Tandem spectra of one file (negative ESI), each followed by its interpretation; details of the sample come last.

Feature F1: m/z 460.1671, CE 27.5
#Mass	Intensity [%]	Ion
59.014	8	C2H3O2-
71.014	6	C3H3O2-
72.009	25	C2H2NO2-
74.025	20	C2H4NO2-
89.024	8	C3H5O3-
101.024	5	C4H5O3-
118.051	100	C4H8NO3-
119.035	61	C4H7O4-
341.109	14	C12H21O11- loss of C4H9NO3
ID: Best ion formula, uncertain: C16H30NO14-.

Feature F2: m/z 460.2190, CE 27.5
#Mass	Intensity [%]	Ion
59.014	32	C2H3O2-
61.988	100
71.014	4	C3H3O2-
ID: Level 4: C21H34NO10-.

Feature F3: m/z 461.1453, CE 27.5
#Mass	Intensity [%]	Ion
93.035	36	C6H5O-
137.024	100	C7H5O3-
138.028	4
ID: Ion C23H25O10-, likely [M-H]- of C23H26O10; structure open.

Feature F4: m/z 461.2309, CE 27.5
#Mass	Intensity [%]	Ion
78.959	35	O3P-
110.985	21	CH4O4P-
167.011	28	C4H8O5P-
185.022	7	C4H10O6P-
195.139	13	C12H19O2-
223.133	10
275.202	7	C18H27O2- loss of C4H11O6P
293.212	100	C18H29O3- loss of C4H9O5P
294.217	8
461.231	64	C22H38O8P- (precursor)
ID: The ion is C22H38O8P-. Likely class: Glycerophospholipids.

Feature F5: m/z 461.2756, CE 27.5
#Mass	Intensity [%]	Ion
59.014	100	C2H3O2-
71.014	10	C3H3O2-
73.029	3
85.030	5	C4H5O2-
101.024	6	C4H5O3-
113.024	6	C5H5O3-
401.256	10	C21H37O7- loss of C2H4O2
419.272	5
ID: Best ion formula, uncertain: C23H41O9-.

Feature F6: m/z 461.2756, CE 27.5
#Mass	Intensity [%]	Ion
59.014	100	C2H3O2-
71.014	8	C3H3O2-
85.030	4
101.024	5	C4H5O3-
113.024	5	C5H5O3-
401.254	7	C21H37O7- loss of C2H4O2
419.266	5	C21H39O8- loss of C2H2O
ID: Best ion formula, uncertain: C23H41O9-.

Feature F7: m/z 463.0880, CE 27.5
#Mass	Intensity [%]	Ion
59.014	60	C2H3O2-
135.030	36	C4H7O5-
137.024	18	C7H5O3-
149.024	52	C8H5O3-
161.024	52	C9H5O3-
163.004	28
165.019	100	C8H5O4-
176.011	21
177.019	100	C9H5O4-
327.051	92	C17H11O7- loss of C4H8O5
ID: Ion C21H19O12-, likely [M-H]- of C21H20O12; structure open.

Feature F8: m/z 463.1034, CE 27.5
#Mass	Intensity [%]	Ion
172.017	39
173.024	44
201.019	100
215.035	87	C12H7O4-
232.038	41	C12H8O5-•
247.061	63	C13H11O5-
357.041	39
401.030	39
416.054	82	C23H12O8-•
431.077	46	C24H15O8- loss of CH4O
ID: Best ion formula, uncertain: C25H19O9-.
Candidates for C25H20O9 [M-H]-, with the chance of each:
  COc1cc(C2c3cc(O)c(O)cc3-c3oc4cc(O)cc(O)c4c(=O)c3C2CO)ccc1O 10%
  COC(=O)Cc1c(C)c2ccc(OC(=O)Cc3c(C)c4ccc(O)cc4oc3=O)cc2oc1=O 10%
  not listed 80%

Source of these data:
Study organism: Ficus carica
MS platform: Q Exactive
Title: Reference metabolome of Ficus carica, several tissues, redundant spectra removed
